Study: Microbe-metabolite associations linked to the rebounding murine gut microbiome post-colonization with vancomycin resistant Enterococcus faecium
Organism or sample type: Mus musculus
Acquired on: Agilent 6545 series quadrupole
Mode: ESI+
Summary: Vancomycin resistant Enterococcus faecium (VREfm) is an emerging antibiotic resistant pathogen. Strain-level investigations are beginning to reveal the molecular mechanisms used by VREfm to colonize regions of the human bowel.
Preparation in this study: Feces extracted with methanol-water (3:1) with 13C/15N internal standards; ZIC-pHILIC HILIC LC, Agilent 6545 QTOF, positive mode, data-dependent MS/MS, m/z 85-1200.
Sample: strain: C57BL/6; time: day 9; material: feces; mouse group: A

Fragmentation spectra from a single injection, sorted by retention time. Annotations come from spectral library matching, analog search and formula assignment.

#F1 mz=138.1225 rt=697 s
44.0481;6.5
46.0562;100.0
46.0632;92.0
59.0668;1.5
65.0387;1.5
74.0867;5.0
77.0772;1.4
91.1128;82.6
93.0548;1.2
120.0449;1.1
No annotation.

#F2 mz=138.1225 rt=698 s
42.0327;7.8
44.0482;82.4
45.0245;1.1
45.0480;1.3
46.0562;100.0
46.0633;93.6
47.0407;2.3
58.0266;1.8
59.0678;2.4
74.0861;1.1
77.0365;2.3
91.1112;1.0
No confident match or formula.

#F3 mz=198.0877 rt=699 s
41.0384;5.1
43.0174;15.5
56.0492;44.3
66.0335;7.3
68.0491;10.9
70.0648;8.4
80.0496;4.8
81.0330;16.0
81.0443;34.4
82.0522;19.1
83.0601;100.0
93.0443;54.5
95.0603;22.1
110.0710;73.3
[M+H]+ of C8H11N3O3. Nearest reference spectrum N-Acetylhistidine, CC(=O)NC(Cc1cnc[nH]1)C(=O)O; the fit is partial, so an isomer is as likely. Class: Organic acids and derivatives > Carboxylic acids and derivatives.
Peak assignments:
110.0710: C5H8N3+ (C3H4O3 lost)
95.0603: C5H7N2+
93.0443: C5H5N2+
83.0601: C4H7N2+
81.0443: C4H5N2+
68.0491: C4H6N+
56.0492: C3H6N+
43.0174: C2H3O+

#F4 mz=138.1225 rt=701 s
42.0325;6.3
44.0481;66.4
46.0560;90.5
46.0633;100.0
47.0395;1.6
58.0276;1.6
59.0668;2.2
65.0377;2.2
Unknown.

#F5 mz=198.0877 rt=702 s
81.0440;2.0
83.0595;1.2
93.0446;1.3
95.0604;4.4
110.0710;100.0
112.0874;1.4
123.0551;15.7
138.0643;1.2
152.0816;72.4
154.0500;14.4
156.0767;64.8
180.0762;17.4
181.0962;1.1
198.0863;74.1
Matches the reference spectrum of N-Acetylhistidine. Formula C8H11N3O3, ion [M+H]+, structure CC(=O)NC(Cc1cnc[nH]1)C(=O)O. (Carboxylic acids and derivatives).
Peak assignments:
198.0863: C8H12N3O3+ precursor
180.0762: C8H10N3O2+ (H2O lost)
156.0767: C6H10N3O2+ (C2H2O lost)
152.0816: C7H10N3O+ (CH2O2 lost)
112.0874: C5H10N3+ (C3H2O3 lost)
110.0710: C5H8N3+ histidine immonium
95.0604: C5H7N2+

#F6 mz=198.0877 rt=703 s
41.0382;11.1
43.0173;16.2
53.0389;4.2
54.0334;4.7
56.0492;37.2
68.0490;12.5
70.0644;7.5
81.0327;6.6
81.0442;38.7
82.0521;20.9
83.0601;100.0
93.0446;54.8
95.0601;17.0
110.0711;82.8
[M+H]+, C8H11N3O3, CC(=O)NC(Cc1cnc[nH]1)C(=O)O, N-Acetylhistidine [level 2]. Compound class: Organic acids and derivatives > Carboxylic acids and derivatives.
Peak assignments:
110.0711: C5H8N3+ histidine immonium
95.0601: C5H7N2+
93.0446: C5H5N2+
83.0601: C4H7N2+ (piece *Cc1cnc[nH]1)
81.0442: C4H5N2+ (piece *Cc1cnc[nH]1)
68.0490: C4H6N+
56.0492: C3H6N+
43.0173: C2H3O+

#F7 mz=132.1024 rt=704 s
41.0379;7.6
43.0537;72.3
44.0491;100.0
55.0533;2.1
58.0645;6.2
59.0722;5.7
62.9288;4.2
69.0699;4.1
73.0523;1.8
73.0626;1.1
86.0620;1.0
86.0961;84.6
[M+H]+ of C6H13NO2. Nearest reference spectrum Leucine, CC(C)CC(N)C(=O)O; the fit is partial, so an isomer is as likely. (Organic acids and derivatives / Carboxylic acids and derivatives).
Peak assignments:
86.0961: C5H12N+ (CH2O2 lost)
69.0699: C5H9+ (CH5NO2 lost)
44.0491: C2H6N+ (C4H8O2 lost)
43.0537: C3H7+ (C3H7NO2 lost)
41.0379: C3H5+ (C3H9NO2 lost)

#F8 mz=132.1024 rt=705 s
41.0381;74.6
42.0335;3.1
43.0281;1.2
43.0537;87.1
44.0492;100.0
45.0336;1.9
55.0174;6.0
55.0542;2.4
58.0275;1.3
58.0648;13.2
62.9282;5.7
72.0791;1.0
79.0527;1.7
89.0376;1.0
Level 3: C6H13NO2 | [M+H]+ | Leucine or isomer | CC(C)CC(N)C(=O)O The spectrum does not separate it from Norleucine (CCCCC(N)C(=O)O). Belongs to Organic acids and derivatives > Carboxylic acids and derivatives.
Peak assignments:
55.0542: C4H7+ (C2H7NO2 lost)
55.0174: C3H3O+ (C3H11NO lost)
44.0492: C2H6N+ (C4H8O2 lost)
43.0537: C3H7+ (C3H7NO2 lost)
41.0381: C3H5+ (C3H9NO2 lost)

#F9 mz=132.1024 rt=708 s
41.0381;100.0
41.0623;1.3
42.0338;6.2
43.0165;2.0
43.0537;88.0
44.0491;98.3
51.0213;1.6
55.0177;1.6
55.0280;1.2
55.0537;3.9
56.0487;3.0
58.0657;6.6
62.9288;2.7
Formula C6H13NO2, ion [M+H]+. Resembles Leucine (CC(C)CC(N)C(=O)O) but not peak for peak; possibly an isomer. The spectrum does not separate it from Norleucine (CCCCC(N)C(=O)O). Compound class: Organic acids and derivatives / Carboxylic acids and derivatives.
Peak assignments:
55.0537: C4H7+ (C2H7NO2 lost)
55.0177: C3H3O+ (C3H11NO lost)
44.0491: C2H6N+ (C4H8O2 lost)
43.0537: C3H7+ (C3H7NO2 lost)
41.0381: C3H5+ (C3H9NO2 lost)

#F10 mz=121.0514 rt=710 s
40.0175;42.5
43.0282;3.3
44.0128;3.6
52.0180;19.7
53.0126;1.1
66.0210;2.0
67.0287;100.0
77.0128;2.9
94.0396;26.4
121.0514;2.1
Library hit: Purine; C5H4N4; [M+H]+; c1ncc2nc[nH]c2n1. (Organoheterocyclic compounds / Imidazopyrimidines).
Peak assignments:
121.0514: C5H5N4+ precursor
94.0396: C4H4N3+ (HCN lost)
67.0287: C3H3N2+ (C2H2N2 lost)
52.0180: C3H2N+ (C2H3N3 lost)
40.0175: C2H2N+ (C3H3N3 lost)

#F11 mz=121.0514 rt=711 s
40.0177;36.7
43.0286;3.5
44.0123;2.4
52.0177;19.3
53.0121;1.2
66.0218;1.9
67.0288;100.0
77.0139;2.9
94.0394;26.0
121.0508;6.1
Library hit: Purine; C5H4N4; [M+H]+; c1ncc2nc[nH]c2n1. (Organoheterocyclic compounds / Imidazopyrimidines).
Peak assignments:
121.0508: C5H5N4+ precursor
94.0394: C4H4N3+ (HCN lost)
67.0288: C3H3N2+ (C2H2N2 lost)
52.0177: C3H2N+ (C2H3N3 lost)
40.0177: C2H2N+ (C3H3N3 lost)

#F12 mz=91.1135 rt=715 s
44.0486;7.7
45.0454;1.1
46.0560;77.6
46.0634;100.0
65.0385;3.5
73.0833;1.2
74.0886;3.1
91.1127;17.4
Unassigned.

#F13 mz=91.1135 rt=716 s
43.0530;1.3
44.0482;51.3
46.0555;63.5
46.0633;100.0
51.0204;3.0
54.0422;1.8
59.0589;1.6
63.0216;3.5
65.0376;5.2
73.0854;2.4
Unknown.

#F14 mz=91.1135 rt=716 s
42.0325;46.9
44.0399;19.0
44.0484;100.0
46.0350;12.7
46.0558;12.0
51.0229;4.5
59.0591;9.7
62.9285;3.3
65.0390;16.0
No confident match or formula.

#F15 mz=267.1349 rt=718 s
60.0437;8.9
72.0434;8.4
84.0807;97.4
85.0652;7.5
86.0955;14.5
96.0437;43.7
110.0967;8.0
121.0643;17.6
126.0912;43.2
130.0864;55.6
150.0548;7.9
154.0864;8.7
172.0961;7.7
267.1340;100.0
Ion C13H19N2O4+, likely [M+H]+ of C13H18N2O4; structure open. Class: Carboxylic acids and derivatives. (p = 0.71).
Peak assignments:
267.1340: C13H19N2O4+ precursor
172.0961: C8H14NO3+ (C5H5NO lost)
154.0864: C8H12NO2+
150.0548: C8H8NO2+
130.0864: C6H12NO2+
126.0912: C7H12NO+
121.0643: C8H9O+
110.0967: C7H12N+
96.0437: C5H6NO+
86.0955: C5H12N+
85.0652: C5H9O+
84.0807: C5H10N+
72.0434: C3H6NO+
60.0437: C2H6NO+
Chance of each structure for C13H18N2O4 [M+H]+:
CC(=O)NC(CCCCn1ccc(=O)cc1)C(=O)O (in silico), p=12%
CC(=O)NC(CCCC[n+]1cccc(O)c1)C(=O)[O-] (in silico), p=3%
none of these, p=85%

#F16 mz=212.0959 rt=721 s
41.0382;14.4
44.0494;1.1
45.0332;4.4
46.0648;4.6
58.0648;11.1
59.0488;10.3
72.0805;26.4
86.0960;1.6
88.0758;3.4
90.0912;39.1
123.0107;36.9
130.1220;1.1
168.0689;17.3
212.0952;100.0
The ion is C7H18NO4S+. Class: Organic sulfonic acids and derivatives. (p = 1.00).
Peak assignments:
212.0952: C7H18NO4S+ precursor
168.0689: C5H14NO3S+ (C2H4O lost)
123.0107: C3H7O3S+ (C4H11NO lost)
90.0912: C4H12NO+
88.0758: C4H10NO+
86.0960: C5H12N+
72.0805: C4H10N+
59.0488: C3H7O+
58.0648: C3H8N+
46.0648: C2H8N+
45.0332: C2H5O+
41.0382: C3H5+

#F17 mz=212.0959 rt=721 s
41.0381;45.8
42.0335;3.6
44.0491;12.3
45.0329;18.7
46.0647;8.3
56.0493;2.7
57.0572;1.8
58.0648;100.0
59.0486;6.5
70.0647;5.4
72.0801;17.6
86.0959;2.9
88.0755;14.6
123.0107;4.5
The ion is C7H18NO4S+. Class: Organic sulfonic acids and derivatives. (p = 0.98).
Peak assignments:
123.0107: C3H7O3S+ (C4H11NO lost)
88.0755: C4H10NO+
72.0801: C4H10N+
70.0647: C4H8N+
59.0486: C3H7O+
58.0648: C3H8N+
46.0647: C2H8N+
45.0329: C2H5O+
44.0491: C2H6N+
41.0381: C3H5+

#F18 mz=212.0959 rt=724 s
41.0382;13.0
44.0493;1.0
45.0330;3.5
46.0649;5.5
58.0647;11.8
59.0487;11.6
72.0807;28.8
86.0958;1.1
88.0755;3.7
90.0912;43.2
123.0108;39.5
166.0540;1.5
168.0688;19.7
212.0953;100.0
The ion is C7H18NO4S+. Class: Organic sulfonic acids and derivatives. (p = 1.00).
Peak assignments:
212.0953: C7H18NO4S+ precursor
168.0688: C5H14NO3S+ (C2H4O lost)
123.0108: C3H7O3S+ (C4H11NO lost)
90.0912: C4H12NO+
88.0755: C4H10NO+
72.0807: C4H10N+
59.0487: C3H7O+
58.0647: C3H8N+
46.0649: C2H8N+
45.0330: C2H5O+
41.0382: C3H5+

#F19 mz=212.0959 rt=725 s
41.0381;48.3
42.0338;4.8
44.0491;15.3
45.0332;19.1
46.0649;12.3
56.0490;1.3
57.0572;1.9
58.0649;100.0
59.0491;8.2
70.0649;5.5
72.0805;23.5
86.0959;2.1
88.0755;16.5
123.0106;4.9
The ion is C7H18NO4S+. Class: Organic sulfonic acids and derivatives. (p = 0.98).
Peak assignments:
123.0106: C3H7O3S+ (C4H11NO lost)
88.0755: C4H10NO+
72.0805: C4H10N+
70.0649: C4H8N+
59.0491: C3H7O+
58.0649: C3H8N+
46.0649: C2H8N+
45.0332: C2H5O+
44.0491: C2H6N+
42.0338: C2H4N+
41.0381: C3H5+

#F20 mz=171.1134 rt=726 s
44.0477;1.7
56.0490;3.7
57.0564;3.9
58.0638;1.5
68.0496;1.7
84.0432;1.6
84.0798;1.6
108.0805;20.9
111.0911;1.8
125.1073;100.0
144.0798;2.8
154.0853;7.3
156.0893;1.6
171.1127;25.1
Ion C8H15N2O2+, likely [M+H]+ of C8H14N2O2; structure open. Class: Carboxylic acids and derivatives. (p = 0.90).
Peak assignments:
171.1127: C8H15N2O2+ precursor
154.0853: C8H12NO2+ (NH3 lost)
125.1073: C7H13N2+ (CH2O2 lost)
108.0805: C7H10N+ (CH5NO2 lost)

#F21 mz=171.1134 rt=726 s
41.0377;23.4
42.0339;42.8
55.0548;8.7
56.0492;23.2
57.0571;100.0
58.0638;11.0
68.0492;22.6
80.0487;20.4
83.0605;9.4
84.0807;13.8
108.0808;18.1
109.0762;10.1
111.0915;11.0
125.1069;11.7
Ion C8H15N2O2+, likely [M+H]+ of C8H14N2O2; structure open. (p = 0.95).
Peak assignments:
125.1069: C7H13N2+ (CH2O2 lost)
111.0915: C6H11N2+ (C2H4O2 lost)
109.0762: C6H9N2+ (C2H6O2 lost)
108.0808: C7H10N+ (CH5NO2 lost)
84.0807: C5H10N+ (C3H5NO2 lost)
83.0605: C4H7N2+ (C4H8O2 lost)
80.0487: C5H6N+ (C3H9NO2 lost)
68.0492: C4H6N+
56.0492: C3H6N+
55.0548: C4H7+
42.0339: C2H4N+
41.0377: C3H5+

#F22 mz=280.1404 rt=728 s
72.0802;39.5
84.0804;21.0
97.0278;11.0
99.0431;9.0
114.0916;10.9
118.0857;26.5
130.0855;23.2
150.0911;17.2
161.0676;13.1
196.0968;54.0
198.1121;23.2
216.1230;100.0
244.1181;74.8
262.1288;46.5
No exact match. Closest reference: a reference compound, CC(C)(C)C(N)C(=O)OCC(=O)C(O)C(O)C(O)CO ([M+H]+ 294.1547), shifted by -14.0157 (-CH2). So [M+H]+ of C11H21NO7. Probably one CH2 fewer (demethylated form or lower homolog); the site is not known. The link is tentative.
Peak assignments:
262.1288: C11H20NO6+ (H2O lost)
244.1181: C11H18NO5+ (2 H2O lost)
216.1230: C10H18NO4+ (CH2O2 + H2O lost)
198.1121: C10H16NO3+ (CH6O4 lost)
196.0968: C10H14NO3+ (CH8O4 lost)
150.0911: C9H12NO+
130.0855: C6H12NO2+
118.0857: C5H12NO2+
114.0916: C6H12NO+
97.0278: C5H5O2+
84.0804: C5H10N+
72.0802: C4H10N+

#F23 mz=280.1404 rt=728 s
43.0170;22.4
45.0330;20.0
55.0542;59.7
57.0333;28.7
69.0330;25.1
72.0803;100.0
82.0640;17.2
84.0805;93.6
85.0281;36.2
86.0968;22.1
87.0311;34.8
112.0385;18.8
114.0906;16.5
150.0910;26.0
Ion C11H22NO7+, likely [M+H]+ of C11H21NO7; structure open. (p = 0.95).
Peak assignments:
150.0910: C9H12NO+
114.0906: C6H12NO+
112.0385: C5H6NO2+
86.0968: C5H12N+
85.0281: C4H5O2+
84.0805: C5H10N+
82.0640: C5H8N+
72.0803: C4H10N+
69.0330: C4H5O+
57.0333: C3H5O+
55.0542: C4H7+
45.0330: C2H5O+
43.0170: C2H3O+
Chance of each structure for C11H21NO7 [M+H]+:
CC(C)C(NCC(=O)C(O)C(O)C(O)CO)C(=O)O, p=10%
N-(1-deoxy-fructopyranos-1-yl)-valine betaine, CC(C)C(NCC1(O)OCC(O)C(O)C1O)C(=O)O, p=9%
N-(1-Deoxy-1-fructosyl)valine, CC(C)C(NCC1(O)OC(CO)C(O)C1O)C(=O)O, p=7%
none of these, p=74%

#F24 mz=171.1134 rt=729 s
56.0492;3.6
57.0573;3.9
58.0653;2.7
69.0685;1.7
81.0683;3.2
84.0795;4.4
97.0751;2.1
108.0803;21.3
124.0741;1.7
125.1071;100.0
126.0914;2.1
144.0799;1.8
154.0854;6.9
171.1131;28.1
Ion C8H15N2O2+, likely [M+H]+ of C8H14N2O2; structure open. Class: Carboxylic acids and derivatives. (p = 0.89).
Peak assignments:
171.1131: C8H15N2O2+ precursor
154.0854: C8H12NO2+ (NH3 lost)
125.1071: C7H13N2+ (CH2O2 lost)
108.0803: C7H10N+ (CH5NO2 lost)

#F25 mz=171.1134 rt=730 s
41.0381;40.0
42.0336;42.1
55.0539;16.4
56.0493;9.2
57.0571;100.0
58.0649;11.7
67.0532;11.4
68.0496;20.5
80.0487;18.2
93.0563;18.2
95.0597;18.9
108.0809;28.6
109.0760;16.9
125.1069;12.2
Ion C8H15N2O2+, likely [M+H]+ of C8H14N2O2; structure open. (p = 0.95).
Peak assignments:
125.1069: C7H13N2+ (CH2O2 lost)
109.0760: C6H9N2+ (C2H6O2 lost)
108.0809: C7H10N+ (CH5NO2 lost)
95.0597: C5H7N2+ (C3H8O2 lost)
93.0563: C6H7N+•
80.0487: C5H6N+ (C3H9NO2 lost)
68.0496: C4H6N+
67.0532: C5H7+
58.0649: C3H8N+
56.0493: C3H6N+
55.0539: C4H7+
42.0336: C2H4N+
41.0381: C3H5+

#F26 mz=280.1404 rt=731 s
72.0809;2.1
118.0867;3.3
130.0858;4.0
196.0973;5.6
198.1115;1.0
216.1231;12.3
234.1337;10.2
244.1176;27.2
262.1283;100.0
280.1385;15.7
Ion C11H22NO7+, likely [M+H]+ of C11H21NO7; structure open. Class: Carboxylic acids and derivatives. (p = 0.99).
Peak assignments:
280.1385: C11H22NO7+ precursor
262.1283: C11H20NO6+ (H2O lost)
244.1176: C11H18NO5+ (2 H2O lost)
234.1337: C10H20NO5+ (CH2O2 lost)
216.1231: C10H18NO4+ (CH2O2 + H2O lost)
196.0973: C10H14NO3+ (CH8O4 lost)
Chance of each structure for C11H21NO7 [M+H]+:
CC(C)C(NCC(=O)C(O)C(O)C(O)CO)C(=O)O, p=10%
N-(1-Deoxy-1-fructosyl)valine, CC(C)C(NCC1(O)OC(CO)C(O)C1O)C(=O)O, p=8%
N-(1-deoxy-fructopyranos-1-yl)-valine betaine, CC(C)C(NCC1(O)OCC(O)C(O)C1O)C(=O)O, p=8%
none of these, p=74%

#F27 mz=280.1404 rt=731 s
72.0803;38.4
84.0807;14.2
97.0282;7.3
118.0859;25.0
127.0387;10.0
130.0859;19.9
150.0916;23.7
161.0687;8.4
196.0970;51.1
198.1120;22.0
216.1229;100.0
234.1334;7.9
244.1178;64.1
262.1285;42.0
Ion C11H22NO7+, likely [M+H]+ of C11H21NO7; structure open. Class: Carboxylic acids and derivatives. (p = 0.96).
Peak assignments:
262.1285: C11H20NO6+ (H2O lost)
244.1178: C11H18NO5+ (2 H2O lost)
234.1334: C10H20NO5+ (CH2O2 lost)
216.1229: C10H18NO4+ (CH2O2 + H2O lost)
198.1120: C10H16NO3+ (CH6O4 lost)
196.0970: C10H14NO3+ (CH8O4 lost)
150.0916: C9H12NO+
130.0859: C6H12NO2+
127.0387: C6H7O3+
118.0859: C5H12NO2+
97.0282: C5H5O2+
84.0807: C5H10N+
72.0803: C4H10N+
Chance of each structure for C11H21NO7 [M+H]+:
CC(C)C(NCC(=O)C(O)C(O)C(O)CO)C(=O)O, p=22%
N-(1-Deoxy-1-fructosyl)valine, CC(C)C(NCC1(O)OC(CO)C(O)C1O)C(=O)O, p=20%
N-(1-deoxy-fructopyranos-1-yl)-valine betaine, CC(C)C(NCC1(O)OCC(O)C(O)C1O)C(=O)O, p=19%
CC(C)C(NC(C=O)C(O)C(O)C(O)CO)C(=O)O, p=8%
none of these, p=31%

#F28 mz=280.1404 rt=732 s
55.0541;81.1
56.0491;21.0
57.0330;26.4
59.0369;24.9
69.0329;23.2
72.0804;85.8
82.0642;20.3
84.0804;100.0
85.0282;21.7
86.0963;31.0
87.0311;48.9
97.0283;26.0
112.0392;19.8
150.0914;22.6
Ion C11H22NO7+, likely [M+H]+ of C11H21NO7; structure open. (p = 0.95).
Peak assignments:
150.0914: C9H12NO+
112.0392: C5H6NO2+
97.0283: C5H5O2+
86.0963: C5H12N+
85.0282: C4H5O2+
84.0804: C5H10N+
82.0642: C5H8N+
72.0804: C4H10N+
69.0329: C4H5O+
57.0330: C3H5O+
56.0491: C3H6N+
55.0541: C4H7+
Chance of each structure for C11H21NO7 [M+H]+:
CC(C)C(NCC(=O)C(O)C(O)C(O)CO)C(=O)O, p=10%
N-(1-deoxy-fructopyranos-1-yl)-valine betaine, CC(C)C(NCC1(O)OCC(O)C(O)C1O)C(=O)O, p=9%
N-(1-Deoxy-1-fructosyl)valine, CC(C)C(NCC1(O)OC(CO)C(O)C1O)C(=O)O, p=7%
none of these, p=74%

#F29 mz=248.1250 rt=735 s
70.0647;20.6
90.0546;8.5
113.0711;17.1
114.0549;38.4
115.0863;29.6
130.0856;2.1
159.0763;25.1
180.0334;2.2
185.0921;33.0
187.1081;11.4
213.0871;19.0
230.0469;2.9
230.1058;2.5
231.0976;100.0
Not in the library, but it fragments like 3-hydroxybutyroyl citrulline (CC(O)CC(=O)NC(CCCNC(N)=O)C(=O)O) offset by -14.0157 = -CH2. That gives C9H17N3O5 ([M+H]+). Probably one CH2 fewer (demethylated form or lower homolog); the site is not known. The scaffold is a hypothesis.
Peak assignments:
231.0976: C9H15N2O5+ (NH3 lost)
213.0871: C9H13N2O4+ (H2O + NH3 lost)
187.1081: C8H15N2O3+ (CH3NO2 lost)
185.0921: C8H13N2O3+ (CH5NO2 lost)
159.0763: C6H11N2O3+ (C3H7NO2 lost)
115.0863: C5H11N2O+
114.0549: C5H8NO2+
113.0711: C5H9N2O+
90.0546: C3H8NO2+
70.0647: C4H8N+

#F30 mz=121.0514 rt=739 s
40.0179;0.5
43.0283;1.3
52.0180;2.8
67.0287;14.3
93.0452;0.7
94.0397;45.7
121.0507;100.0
[M+H]+, C5H4N4, c1ncc2nc[nH]c2n1, Purine [level 2]. Compound class: Organoheterocyclic compounds > Imidazopyrimidines.
Peak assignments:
121.0507: C5H5N4+ precursor
94.0397: C4H4N3+ (HCN lost)
67.0287: C3H3N2+ (C2H2N2 lost)
52.0180: C3H2N+ (C2H3N3 lost)
40.0179: C2H2N+ (C3H3N3 lost)
